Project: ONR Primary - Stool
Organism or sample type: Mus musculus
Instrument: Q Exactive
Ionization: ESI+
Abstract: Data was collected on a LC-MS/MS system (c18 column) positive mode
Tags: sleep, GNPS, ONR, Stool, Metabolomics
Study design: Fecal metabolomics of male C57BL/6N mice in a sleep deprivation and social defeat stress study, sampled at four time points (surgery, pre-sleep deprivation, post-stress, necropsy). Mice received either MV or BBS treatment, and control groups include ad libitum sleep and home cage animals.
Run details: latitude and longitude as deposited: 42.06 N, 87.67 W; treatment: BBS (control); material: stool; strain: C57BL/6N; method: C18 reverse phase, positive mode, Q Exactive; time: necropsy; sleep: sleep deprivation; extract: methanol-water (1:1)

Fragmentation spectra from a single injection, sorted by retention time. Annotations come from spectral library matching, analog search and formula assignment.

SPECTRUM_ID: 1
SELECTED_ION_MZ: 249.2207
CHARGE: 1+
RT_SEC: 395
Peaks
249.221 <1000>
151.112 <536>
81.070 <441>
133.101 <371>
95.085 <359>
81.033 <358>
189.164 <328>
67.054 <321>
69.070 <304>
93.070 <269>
Composition C17H29O+; not identified further.
Peak assignments: m/z 67.054 C5H7+ (C12H22O lost) | m/z 69.070 C5H9+ (C12H20O lost) | m/z 81.033 C5H5O+ (C12H24 lost) | m/z 81.070 C6H9+ (C11H20O lost) | m/z 93.070 C7H9+ (C10H20O lost) | m/z 95.085 C7H11+ (C10H18O lost) | m/z 133.101 C10H13+ (C7H16O lost) | m/z 151.112 C10H15O+ (C7H14 lost) | m/z 189.164 C14H21+ (C3H8O lost) | m/z 249.221 C17H29O+ (precursor)

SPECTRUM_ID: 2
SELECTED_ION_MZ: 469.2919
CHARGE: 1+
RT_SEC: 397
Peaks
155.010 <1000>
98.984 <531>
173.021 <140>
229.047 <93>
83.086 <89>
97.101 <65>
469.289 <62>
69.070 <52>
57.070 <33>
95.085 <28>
Lipid LPG O-16:1 (C22H45O8P, [M+H]+); chains and positions are not fixed.
Peak assignments: m/z 69.070 C5H9+ | m/z 83.086 C6H11+ | m/z 97.101 C7H13+ | m/z 98.984 H4O4P+ | m/z 155.010 C3H8O5P+ | m/z 173.021 C3H10O6P+ | m/z 229.047 C6H14O7P+ | m/z 469.289 C22H46O8P+ (precursor)

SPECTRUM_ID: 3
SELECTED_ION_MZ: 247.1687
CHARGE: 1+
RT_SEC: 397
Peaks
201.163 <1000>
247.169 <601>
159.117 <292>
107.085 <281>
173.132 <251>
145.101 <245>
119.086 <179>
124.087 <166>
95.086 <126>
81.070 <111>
Composition C16H23O2+; not identified further.
Peak assignments: m/z 81.070 C6H9+ (C10H14O2 lost) | m/z 95.086 C7H11+ (C9H12O2 lost) | m/z 107.085 C8H11+ (C8H12O2 lost) | m/z 119.086 C9H11+ (C7H12O2 lost) | m/z 145.101 C11H13+ (C5H10O2 lost) | m/z 159.117 C12H15+ (C4H8O2 lost) | m/z 173.132 C13H17+ (C3H6O2 lost) | m/z 201.163 C15H21+ (CH2O2 lost) | m/z 247.169 C16H23O2+ (precursor)
Chance of each structure for C16H22O2 [M+H]+: C=C1CCCC2(C)CC3OC(=O)C4(CC4)C3CC12 19% | CC1=C2C3OC(=O)C(C)(C)C3CCC2(C)C=CC1 3% | none of these 78%

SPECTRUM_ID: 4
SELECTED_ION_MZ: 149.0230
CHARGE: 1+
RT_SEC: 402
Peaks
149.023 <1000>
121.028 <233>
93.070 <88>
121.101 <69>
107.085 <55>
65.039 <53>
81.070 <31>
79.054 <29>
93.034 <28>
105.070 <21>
Composition C8H5O3+; not identified further.
Peak assignments: m/z 65.039 C5H5+ (C3O3 lost) | m/z 93.034 C6H5O+ (C2O2 lost) | m/z 121.028 C7H5O2+ (CO lost) | m/z 149.023 C8H5O3+ (precursor)

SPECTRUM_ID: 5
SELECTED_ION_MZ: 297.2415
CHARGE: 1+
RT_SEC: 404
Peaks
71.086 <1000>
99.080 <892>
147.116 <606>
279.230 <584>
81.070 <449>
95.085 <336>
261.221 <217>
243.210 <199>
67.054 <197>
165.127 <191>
Composition C18H33O3+; not identified further.
Peak assignments: m/z 67.054 C5H7+ | m/z 71.086 C5H11+ | m/z 81.070 C6H9+ | m/z 95.085 C7H11+ | m/z 99.080 C6H11O+ (C12H22O2 lost) | m/z 147.116 C11H15+ (C7H18O3 lost) | m/z 165.127 C11H17O+ (C7H16O2 lost) | m/z 243.210 C18H27+ (3 H2O lost) | m/z 261.221 C18H29O+ (2 H2O lost)

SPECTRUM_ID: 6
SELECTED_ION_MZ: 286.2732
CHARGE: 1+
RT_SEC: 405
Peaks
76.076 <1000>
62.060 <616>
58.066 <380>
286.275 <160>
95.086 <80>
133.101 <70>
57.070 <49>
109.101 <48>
Fragments are those of a N-acylethanolamine. Mass fits NAE 15:0, C17H35NO2, as [M+H]+.
Peak assignments: m/z 57.070 C4H9+ | m/z 58.066 C3H8N+ | m/z 62.060 C2H8NO+ | m/z 76.076 C3H10NO+ | m/z 95.086 C7H11+ (C10H25NO2 lost) | m/z 109.101 C8H13+ (C9H23NO2 lost) | m/z 133.101 C10H13+ (C7H23NO2 lost) | m/z 286.275 C17H36NO2+ (precursor)

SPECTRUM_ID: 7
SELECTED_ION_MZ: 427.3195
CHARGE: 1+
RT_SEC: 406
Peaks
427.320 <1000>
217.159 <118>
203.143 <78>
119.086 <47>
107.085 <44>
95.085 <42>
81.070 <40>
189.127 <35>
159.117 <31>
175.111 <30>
Likely formula C28H42O3 ([M+H]+, ion C28H43O3+).
Peak assignments: m/z 81.070 C6H9+ | m/z 95.085 C7H11+ | m/z 107.085 C8H11+ | m/z 119.086 C9H11+ | m/z 159.117 C12H15+ | m/z 175.111 C12H15O+ | m/z 189.127 C13H17O+ | m/z 203.143 C14H19O+ | m/z 217.159 C15H21O+ | m/z 427.320 C28H43O3+ (precursor)

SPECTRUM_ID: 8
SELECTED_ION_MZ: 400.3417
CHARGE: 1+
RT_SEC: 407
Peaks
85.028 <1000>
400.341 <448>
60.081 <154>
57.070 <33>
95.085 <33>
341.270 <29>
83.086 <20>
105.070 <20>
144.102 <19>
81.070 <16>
Composition C23H46NO4+; not identified further. Class: Fatty Acyls.
Peak assignments: m/z 60.081 C3H10N+ | m/z 85.028 C4H5O2+ | m/z 400.341 C23H46NO4+ (precursor)

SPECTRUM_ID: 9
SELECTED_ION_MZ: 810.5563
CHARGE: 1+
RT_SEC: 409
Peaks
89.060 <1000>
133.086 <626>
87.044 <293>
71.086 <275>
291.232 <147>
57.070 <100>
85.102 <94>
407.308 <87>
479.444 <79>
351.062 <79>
Likely formula C41H76O14 ([M+NH4]+, ion C41H80NO14+). Class: Phenol ethers.
Peak assignments: m/z 57.070 C4H9+ | m/z 71.086 C5H11+ | m/z 85.102 C6H13+ | m/z 87.044 C4H7O2+ | m/z 89.060 C4H9O2+ | m/z 133.086 C6H13O3+ | m/z 291.232 C19H31O2+ | m/z 479.444 C31H59O3+
Chance of each structure for C41H76O14 [M+NH4]+: CCCCCCCCCc1ccc(OCCOCCOCCOCCOCCOCCOCCOCCOCCOCCOCCOCCOCCO)cc1 44% | CCCCCC(C)(CC)c1ccc(OCCOCCOCCOCCOCCOCCOCCOCCOCCOCCOCCOCCOCCO)cc1 4% | CCCCCCC(C)(C)c1ccc(OCCOCCOCCOCCOCCOCCOCCOCCOCCOCCOCCOCCOCCO)cc1 4% | CCC(C)CCC(CC)c1ccc(OCCOCCOCCOCCOCCOCCOCCOCCOCCOCCOCCOCCOCCO)cc1 3% | none of these 45%

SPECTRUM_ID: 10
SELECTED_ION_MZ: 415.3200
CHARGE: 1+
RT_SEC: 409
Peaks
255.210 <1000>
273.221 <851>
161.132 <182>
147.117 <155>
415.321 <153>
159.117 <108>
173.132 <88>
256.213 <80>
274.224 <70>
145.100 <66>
Level 3: related to the [M+H]+ ion of Tigogenin, CC1CCC2(OC1)OC1CC3C4CCC5CC(O)CCC5(C)C4CCC3(C)C1C2C, with -H2 (-2.0157 Da). (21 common, 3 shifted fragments) Likely C27H42O3, observed as [M+H]+. Suggests two fewer hydrogens (one more ring or double bond). The scaffold is a hypothesis.
Peak assignments: m/z 145.100 C11H13+ | m/z 147.117 C11H15+ | m/z 159.117 C12H15+ | m/z 161.132 C12H17+ | m/z 173.132 C13H17+ | m/z 255.210 C19H27+ (C8H16O3 lost) | m/z 273.221 C19H29O+ (C8H14O2 lost) | m/z 415.321 C27H43O3+ (precursor)

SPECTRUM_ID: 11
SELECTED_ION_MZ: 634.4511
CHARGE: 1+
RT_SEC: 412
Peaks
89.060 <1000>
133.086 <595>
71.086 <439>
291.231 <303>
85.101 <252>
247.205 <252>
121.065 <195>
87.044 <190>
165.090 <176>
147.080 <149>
C33H60O10, seen as [M+NH4]+. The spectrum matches Nonoxynol-9, CCCCCCCCCc1ccc(OCCOCCOCCOCCOCCOCCOCCOCCOCCO)cc1 (MSI level 2). (Benzenoids > Phenol ethers).
Peak assignments: m/z 71.086 C5H11+ (*CCCCC) | m/z 85.101 C6H13+ (*CCCCCC) | m/z 87.044 C4H7O2+ | m/z 89.060 C4H9O2+ (*CCOCCO) | m/z 121.065 C8H9O+ | m/z 133.086 C6H13O3+ (*CCOCCOCCO) | m/z 147.080 C10H11O+ | m/z 165.090 C10H13O2+ | m/z 247.205 C17H27O+ (*CCOc1ccc(CCCCCCCCC)cc1) | m/z 291.231 C19H31O2+ (*CCOCCOc1ccc(CCCCCCCCC)cc1)

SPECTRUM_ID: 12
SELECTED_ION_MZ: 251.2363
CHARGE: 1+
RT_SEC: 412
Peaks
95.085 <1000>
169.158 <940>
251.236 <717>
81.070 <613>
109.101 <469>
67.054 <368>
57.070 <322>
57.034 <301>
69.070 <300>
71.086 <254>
Composition C17H31O+; not identified further. Class: Organooxygen compounds.
Peak assignments: m/z 57.034 C3H5O+ (C14H26 lost) | m/z 57.070 C4H9+ (C13H22O lost) | m/z 67.054 C5H7+ (C12H24O lost) | m/z 69.070 C5H9+ (C12H22O lost) | m/z 71.086 C5H11+ (C12H20O lost) | m/z 81.070 C6H9+ (C11H22O lost) | m/z 95.085 C7H11+ (C10H20O lost) | m/z 109.101 C8H13+ (C9H18O lost) | m/z 169.158 C11H21O+ (C6H10 lost) | m/z 251.236 C17H31O+ (precursor)

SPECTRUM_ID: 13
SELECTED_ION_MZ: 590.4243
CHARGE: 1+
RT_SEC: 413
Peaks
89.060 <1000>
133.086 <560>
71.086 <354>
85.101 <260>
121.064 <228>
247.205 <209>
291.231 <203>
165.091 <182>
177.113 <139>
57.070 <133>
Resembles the [M+NH4]+ spectrum of Nonoxynol-9 (CCCCCCCCCc1ccc(OCCOCCOCCOCCOCCOCCOCCOCCOCCO)cc1, m/z 634.4525); the precursor differs by -C2H4O. 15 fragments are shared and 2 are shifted. Likely C31H56O9, observed as [M+NH4]+. The formula is firmer than the structure.
Peak assignments: m/z 57.070 C4H9+ | m/z 71.086 C5H11+ | m/z 85.101 C6H13+ | m/z 121.064 C8H9O+ | m/z 165.091 C10H13O2+ | m/z 247.205 C17H27O+ | m/z 291.231 C19H31O2+

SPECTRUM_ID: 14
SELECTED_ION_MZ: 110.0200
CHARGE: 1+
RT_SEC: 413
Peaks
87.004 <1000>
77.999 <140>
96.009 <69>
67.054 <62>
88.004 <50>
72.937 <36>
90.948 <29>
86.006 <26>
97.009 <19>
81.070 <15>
No annotation.

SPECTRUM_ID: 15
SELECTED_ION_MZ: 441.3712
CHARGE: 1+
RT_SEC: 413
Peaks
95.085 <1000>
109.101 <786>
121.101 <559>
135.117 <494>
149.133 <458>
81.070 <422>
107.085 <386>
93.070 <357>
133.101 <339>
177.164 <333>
Composition C30H49O2+; not identified further. Class: Prenol lipids.
Peak assignments: m/z 81.070 C6H9+ | m/z 93.070 C7H9+ | m/z 95.085 C7H11+ | m/z 107.085 C8H11+ | m/z 109.101 C8H13+ | m/z 121.101 C9H13+ | m/z 133.101 C10H13+ | m/z 135.117 C10H15+ | m/z 149.133 C11H17+ | m/z 177.164 C13H21+
Chance of each structure for C30H48O2 [M+H]+: allobetulone, CC1(C)CCC23CCC4(C)C(CCC5C6(C)CCC(=O)C(C)(C)C6CCC54C)C2C1OC3 8% | Betulinaldehyde, C=C(C)C1CCC2(C=O)CCC3(C)C(CCC4C5(C)CCC(O)C(C)(C)C5CCC43C)C12 4% | CC1(C)CCC23CCC4(C)C(CCC5C6(C)C(=O)CCC(C)(C)C6CCC54C)C2C1OC3 4% | C=C(C=O)C1CCC2(C)CCC3(C)C(CCC4C5(C)CCC(O)C(C)(C)C5CCC43C)C12 3% | none of these 81%

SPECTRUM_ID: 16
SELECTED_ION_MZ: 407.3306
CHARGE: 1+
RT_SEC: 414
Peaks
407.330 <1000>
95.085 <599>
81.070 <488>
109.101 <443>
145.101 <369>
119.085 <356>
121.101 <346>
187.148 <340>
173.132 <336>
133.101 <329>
Composition C29H43O+; not identified further. Class: Prenol lipids.
Peak assignments: m/z 81.070 C6H9+ | m/z 95.085 C7H11+ | m/z 109.101 C8H13+ | m/z 119.085 C9H11+ | m/z 121.101 C9H13+ | m/z 133.101 C10H13+ | m/z 145.101 C11H13+ | m/z 173.132 C13H17+ | m/z 187.148 C14H19+ | m/z 407.330 C29H43O+ (precursor)

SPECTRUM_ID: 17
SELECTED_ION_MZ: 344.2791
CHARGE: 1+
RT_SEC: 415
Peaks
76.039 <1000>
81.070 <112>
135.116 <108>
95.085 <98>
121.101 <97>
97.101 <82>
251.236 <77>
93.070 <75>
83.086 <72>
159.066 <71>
Composition C19H38NO4+; not identified further. Class: Carboxylic acids and derivatives.
Peak assignments: m/z 76.039 C2H6NO2+ | m/z 81.070 C6H9+ | m/z 83.086 C6H11+ | m/z 93.070 C7H9+ | m/z 95.085 C7H11+ | m/z 97.101 C7H13+ | m/z 121.101 C9H13+ | m/z 135.116 C10H15+ | m/z 159.066 C7H11O4+ (C12H27N lost) | m/z 251.236 C17H31O+ (C2H7NO3 lost)

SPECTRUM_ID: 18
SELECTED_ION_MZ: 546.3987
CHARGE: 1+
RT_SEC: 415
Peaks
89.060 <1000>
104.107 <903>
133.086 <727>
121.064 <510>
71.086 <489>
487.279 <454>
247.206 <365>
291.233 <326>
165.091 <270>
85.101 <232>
Composition C29H56NO8+; not identified further. Class: Phenol ethers.
Peak assignments: m/z 71.086 C5H11+ | m/z 85.101 C6H13+ | m/z 121.064 C8H9O+ | m/z 165.091 C10H13O2+ | m/z 247.206 C17H27O+ | m/z 291.233 C19H31O2+

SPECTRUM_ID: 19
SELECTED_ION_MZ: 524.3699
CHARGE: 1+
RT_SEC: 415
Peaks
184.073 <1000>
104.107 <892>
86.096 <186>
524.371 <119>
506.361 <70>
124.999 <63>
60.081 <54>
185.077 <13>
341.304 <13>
Fragments are those of a lysophosphatidylcholine. Mass fits LPC 18:0, C26H54NO7P, as [M+H]+. The spectrum gives chain length, not branching or attachment site.
Peak assignments: m/z 60.081 C3H10N+ | m/z 86.096 C5H12N+ | m/z 104.107 C5H14NO+ | m/z 124.999 C2H6O4P+ | m/z 184.073 C5H15NO4P+ | m/z 506.361 C26H53NO6P+ (H2O lost) | m/z 524.371 C26H55NO7P+ (precursor)

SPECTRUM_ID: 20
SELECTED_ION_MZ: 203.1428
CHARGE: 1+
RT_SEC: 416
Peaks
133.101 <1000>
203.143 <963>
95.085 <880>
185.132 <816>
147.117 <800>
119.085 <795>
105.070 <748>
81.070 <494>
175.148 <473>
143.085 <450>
Composition C14H19O+; not identified further.
Peak assignments: m/z 81.070 C6H9+ (C8H10O lost) | m/z 95.085 C7H11+ (C7H8O lost) | m/z 105.070 C8H9+ (C6H10O lost) | m/z 119.085 C9H11+ (C5H8O lost) | m/z 133.101 C10H13+ (C4H6O lost) | m/z 143.085 C11H11+ (C3H8O lost) | m/z 147.117 C11H15+ (C3H4O lost) | m/z 175.148 C13H19+ (CO lost) | m/z 185.132 C14H17+ (H2O lost) | m/z 203.143 C14H19O+ (precursor)

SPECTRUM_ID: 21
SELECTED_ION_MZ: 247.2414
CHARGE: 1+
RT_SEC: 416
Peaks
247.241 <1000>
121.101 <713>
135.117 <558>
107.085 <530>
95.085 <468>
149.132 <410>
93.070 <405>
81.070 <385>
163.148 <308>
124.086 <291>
Composition C18H31+; not identified further.
Peak assignments: m/z 81.070 C6H9+ (C12H22 lost) | m/z 93.070 C7H9+ (C11H22 lost) | m/z 95.085 C7H11+ (C11H20 lost) | m/z 107.085 C8H11+ (C10H20 lost) | m/z 121.101 C9H13+ (C9H18 lost) | m/z 135.117 C10H15+ (C8H16 lost) | m/z 149.132 C11H17+ (C7H14 lost) | m/z 163.148 C12H19+ (C6H12 lost) | m/z 247.241 C18H31+ (precursor)

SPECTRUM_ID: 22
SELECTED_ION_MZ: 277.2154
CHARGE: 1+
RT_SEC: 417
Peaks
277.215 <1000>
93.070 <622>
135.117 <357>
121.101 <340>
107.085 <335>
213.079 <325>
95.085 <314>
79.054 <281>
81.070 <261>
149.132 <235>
C18H30O3, seen as [M+H-H2O]+: FA 18:3;O. Compound class: fatty acid.
Peak assignments: m/z 79.054 C6H7+ (C12H22O2 lost) | m/z 81.070 C6H9+ (C12H20O2 lost) | m/z 93.070 C7H9+ (C11H20O2 lost) | m/z 95.085 C7H11+ (C11H18O2 lost) | m/z 107.085 C8H11+ (C10H18O2 lost) | m/z 121.101 C9H13+ (C9H16O2 lost) | m/z 135.117 C10H15+ (C8H14O2 lost) | m/z 149.132 C11H17+ (C7H12O2 lost) | m/z 277.215 C18H29O2+ (precursor)

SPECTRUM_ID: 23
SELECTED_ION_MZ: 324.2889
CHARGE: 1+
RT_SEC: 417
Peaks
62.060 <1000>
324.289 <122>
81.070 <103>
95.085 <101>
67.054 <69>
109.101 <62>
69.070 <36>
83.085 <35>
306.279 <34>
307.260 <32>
Lipid NAE 18:2 (C20H37NO2, [M+H]+); chains and positions are not fixed.
Peak assignments: m/z 62.060 C2H8NO+ | m/z 67.054 C5H7+ | m/z 81.070 C6H9+ | m/z 95.085 C7H11+ | m/z 109.101 C8H13+ | m/z 324.289 C20H38NO2+ (precursor)

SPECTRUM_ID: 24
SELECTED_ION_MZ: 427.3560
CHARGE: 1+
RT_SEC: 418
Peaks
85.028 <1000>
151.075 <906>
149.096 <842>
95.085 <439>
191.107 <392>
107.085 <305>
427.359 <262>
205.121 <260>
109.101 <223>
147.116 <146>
Composition C29H47O2+; not identified further.
Peak assignments: m/z 85.028 C4H5O2+ | m/z 95.085 C7H11+ | m/z 107.085 C8H11+ | m/z 109.101 C8H13+ | m/z 147.116 C11H15+ | m/z 149.096 C10H13O+ | m/z 151.075 C9H11O2+ | m/z 191.107 C12H15O2+ | m/z 205.121 C13H17O2+ | m/z 427.359 C29H47O2+ (precursor)

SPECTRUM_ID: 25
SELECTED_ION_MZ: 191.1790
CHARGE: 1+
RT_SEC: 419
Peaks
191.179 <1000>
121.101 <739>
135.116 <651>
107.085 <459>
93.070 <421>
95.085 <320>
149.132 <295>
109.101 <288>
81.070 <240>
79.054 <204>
Composition C14H23+; not identified further.
Peak assignments: m/z 79.054 C6H7+ (C8H16 lost) | m/z 81.070 C6H9+ (C8H14 lost) | m/z 93.070 C7H9+ (C7H14 lost) | m/z 95.085 C7H11+ (C7H12 lost) | m/z 107.085 C8H11+ (C6H12 lost) | m/z 109.101 C8H13+ (C6H10 lost) | m/z 121.101 C9H13+ (C5H10 lost) | m/z 135.116 C10H15+ (C4H8 lost) | m/z 149.132 C11H17+ (C3H6 lost) | m/z 191.179 C14H23+ (precursor)

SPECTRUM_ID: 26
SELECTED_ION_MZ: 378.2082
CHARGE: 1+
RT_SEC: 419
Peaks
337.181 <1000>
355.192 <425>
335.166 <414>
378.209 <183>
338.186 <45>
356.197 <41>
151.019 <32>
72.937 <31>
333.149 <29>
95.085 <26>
No annotation.

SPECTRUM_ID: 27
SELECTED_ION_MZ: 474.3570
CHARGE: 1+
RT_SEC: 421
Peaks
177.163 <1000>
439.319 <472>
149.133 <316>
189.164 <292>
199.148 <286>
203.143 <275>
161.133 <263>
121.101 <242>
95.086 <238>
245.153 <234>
Composition C29H48NO4+; not identified further.
Peak assignments: m/z 95.086 C7H11+ | m/z 121.101 C9H13+ | m/z 149.133 C11H17+ | m/z 161.133 C12H17+ | m/z 177.163 C13H21+ | m/z 189.164 C14H21+ | m/z 199.148 C15H19+ | m/z 203.143 C14H19O+ | m/z 245.153 C16H21O2+ | m/z 439.319 C29H43O3+ (H2O + NH3 lost)

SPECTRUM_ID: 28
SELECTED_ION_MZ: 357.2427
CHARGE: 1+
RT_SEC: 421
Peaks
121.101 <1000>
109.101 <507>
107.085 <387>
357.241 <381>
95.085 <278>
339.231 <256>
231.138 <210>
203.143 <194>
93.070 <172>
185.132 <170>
Composition C23H33O3+; not identified further.
Peak assignments: m/z 93.070 C7H9+ | m/z 95.085 C7H11+ | m/z 107.085 C8H11+ | m/z 109.101 C8H13+ | m/z 121.101 C9H13+ | m/z 185.132 C14H17+ (C9H16O3 lost) | m/z 203.143 C14H19O+ (C9H14O2 lost) | m/z 231.138 C15H19O2+ (C8H14O lost) | m/z 339.231 C23H31O2+ (H2O lost) | m/z 357.241 C23H33O3+ (precursor)

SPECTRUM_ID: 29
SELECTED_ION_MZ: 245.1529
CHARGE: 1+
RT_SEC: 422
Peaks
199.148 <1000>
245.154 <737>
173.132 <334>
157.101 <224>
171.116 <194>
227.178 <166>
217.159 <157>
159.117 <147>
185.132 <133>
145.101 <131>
Composition C16H21O2+; not identified further.
Peak assignments: m/z 145.101 C11H13+ (C5H8O2 lost) | m/z 157.101 C12H13+ (C4H8O2 lost) | m/z 159.117 C12H15+ (C4H6O2 lost) | m/z 171.116 C13H15+ (C3H6O2 lost) | m/z 173.132 C13H17+ (C3H4O2 lost) | m/z 185.132 C14H17+ (C2H4O2 lost) | m/z 199.148 C15H19+ (CH2O2 lost) | m/z 217.159 C15H21O+ (CO lost) | m/z 245.154 C16H21O2+ (precursor)

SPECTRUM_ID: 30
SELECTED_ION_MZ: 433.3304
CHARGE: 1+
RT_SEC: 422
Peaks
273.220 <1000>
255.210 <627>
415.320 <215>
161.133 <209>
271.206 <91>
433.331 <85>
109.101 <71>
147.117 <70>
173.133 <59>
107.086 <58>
Composition C27H45O4+; not identified further.
Peak assignments: m/z 107.086 C8H11+ | m/z 109.101 C8H13+ | m/z 147.117 C11H15+ | m/z 161.133 C12H17+ | m/z 173.133 C13H17+ | m/z 255.210 C19H27+ (C8H18O4 lost) | m/z 271.206 C19H27O+ (C8H18O3 lost) | m/z 273.220 C19H29O+ (C8H16O3 lost) | m/z 415.320 C27H43O3+ (H2O lost) | m/z 433.331 C27H45O4+ (precursor)

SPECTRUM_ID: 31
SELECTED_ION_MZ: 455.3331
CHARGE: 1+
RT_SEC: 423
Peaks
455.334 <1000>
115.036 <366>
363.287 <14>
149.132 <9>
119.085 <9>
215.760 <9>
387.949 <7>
Likely formula C24H48O6 ([M+Na]+, ion C24H48NaO6+).
Peak assignments: m/z 115.036 C3H8NaO3+ | m/z 455.334 C24H48NaO6+ (precursor)

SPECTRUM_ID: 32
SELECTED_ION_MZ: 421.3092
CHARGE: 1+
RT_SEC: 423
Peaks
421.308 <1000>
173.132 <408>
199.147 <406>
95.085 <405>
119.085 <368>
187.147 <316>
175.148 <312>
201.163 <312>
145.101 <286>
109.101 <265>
Composition C29H41O2+; not identified further.
Peak assignments: m/z 95.085 C7H11+ | m/z 109.101 C8H13+ | m/z 119.085 C9H11+ | m/z 145.101 C11H13+ | m/z 173.132 C13H17+ | m/z 175.148 C13H19+ | m/z 187.147 C14H19+ | m/z 199.147 C15H19+ | m/z 201.163 C15H21+ | m/z 421.308 C29H41O2+ (precursor)

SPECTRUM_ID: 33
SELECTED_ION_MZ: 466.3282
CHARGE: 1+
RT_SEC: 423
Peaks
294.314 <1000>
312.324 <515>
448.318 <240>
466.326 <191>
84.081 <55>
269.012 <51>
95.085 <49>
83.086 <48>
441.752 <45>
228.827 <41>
Likely formula C23H48NO6P ([M+H]+, ion C23H49NO6P+). Class: Glycerophospholipids.
Peak assignments: m/z 83.086 C6H11+ | m/z 84.081 C5H10N+ | m/z 95.085 C7H11+ | m/z 294.314 C20H40N+ (C3H9O6P lost) | m/z 448.318 C23H47NO5P+ (H2O lost) | m/z 466.326 C23H49NO6P+ (precursor)

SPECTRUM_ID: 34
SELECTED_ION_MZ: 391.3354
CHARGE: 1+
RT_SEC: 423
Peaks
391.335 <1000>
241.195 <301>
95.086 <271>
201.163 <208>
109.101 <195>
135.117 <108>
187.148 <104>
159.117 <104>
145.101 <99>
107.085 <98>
Composition C29H43+; not identified further. This ion alone may not settle the call.
Peak assignments: m/z 95.086 C7H11+ | m/z 107.085 C8H11+ | m/z 109.101 C8H13+ | m/z 135.117 C10H15+ | m/z 145.101 C11H13+ | m/z 159.117 C12H15+ | m/z 187.148 C14H19+ | m/z 201.163 C15H21+ (C14H22 lost) | m/z 241.195 C18H25+ (C11H18 lost) | m/z 391.335 C29H43+ (precursor)

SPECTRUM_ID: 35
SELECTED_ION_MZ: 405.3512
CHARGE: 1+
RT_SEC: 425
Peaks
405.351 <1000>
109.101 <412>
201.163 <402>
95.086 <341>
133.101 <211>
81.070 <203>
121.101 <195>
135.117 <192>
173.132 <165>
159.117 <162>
Composition C30H45+; not identified further.
Peak assignments: m/z 81.070 C6H9+ | m/z 95.086 C7H11+ | m/z 109.101 C8H13+ | m/z 121.101 C9H13+ | m/z 133.101 C10H13+ | m/z 135.117 C10H15+ | m/z 159.117 C12H15+ | m/z 173.132 C13H17+ | m/z 201.163 C15H21+ | m/z 405.351 C30H45+ (precursor)

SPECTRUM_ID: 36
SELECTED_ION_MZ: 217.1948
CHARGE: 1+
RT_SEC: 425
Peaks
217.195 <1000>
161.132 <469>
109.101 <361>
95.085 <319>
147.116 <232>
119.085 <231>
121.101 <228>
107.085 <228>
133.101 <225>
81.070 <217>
Composition C16H25+; not identified further.
Peak assignments: m/z 81.070 C6H9+ (C10H16 lost) | m/z 95.085 C7H11+ (C9H14 lost) | m/z 107.085 C8H11+ (C8H14 lost) | m/z 109.101 C8H13+ (C8H12 lost) | m/z 119.085 C9H11+ (C7H14 lost) | m/z 121.101 C9H13+ (C7H12 lost) | m/z 133.101 C10H13+ (C6H12 lost) | m/z 147.116 C11H15+ (C5H10 lost) | m/z 161.132 C12H17+ (C4H8 lost) | m/z 217.195 C16H25+ (precursor)

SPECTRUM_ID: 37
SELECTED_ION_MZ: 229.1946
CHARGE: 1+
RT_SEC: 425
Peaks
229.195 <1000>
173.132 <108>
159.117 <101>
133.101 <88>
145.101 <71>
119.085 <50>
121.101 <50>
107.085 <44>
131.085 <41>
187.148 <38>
Composition C17H25+; not identified further.
Peak assignments: m/z 107.085 C8H11+ (C9H14 lost) | m/z 119.085 C9H11+ (C8H14 lost) | m/z 121.101 C9H13+ (C8H12 lost) | m/z 131.085 C10H11+ (C7H14 lost) | m/z 133.101 C10H13+ (C7H12 lost) | m/z 145.101 C11H13+ (C6H12 lost) | m/z 159.117 C12H15+ (C5H10 lost) | m/z 173.132 C13H17+ (C4H8 lost) | m/z 187.148 C14H19+ (C3H6 lost) | m/z 229.195 C17H25+ (precursor)

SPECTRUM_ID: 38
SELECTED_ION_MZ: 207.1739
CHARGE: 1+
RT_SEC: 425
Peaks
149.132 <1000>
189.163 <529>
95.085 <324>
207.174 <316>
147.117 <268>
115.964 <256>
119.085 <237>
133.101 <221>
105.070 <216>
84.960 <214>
Composition C14H23O+; not identified further.
Peak assignments: m/z 95.085 C7H11+ (C7H12O lost) | m/z 105.070 C8H9+ (C6H14O lost) | m/z 119.085 C9H11+ (C5H12O lost) | m/z 133.101 C10H13+ (C4H10O lost) | m/z 147.117 C11H15+ (C3H8O lost) | m/z 149.132 C11H17+ (C3H6O lost) | m/z 189.163 C14H21+ (H2O lost) | m/z 207.174 C14H23O+ (precursor)
Chance of each structure for C14H22O [M+H]+: alpha-Irone, CC(=O)C=CC1C(C)=CCC(C)C1(C)C 10% | none of these 90%
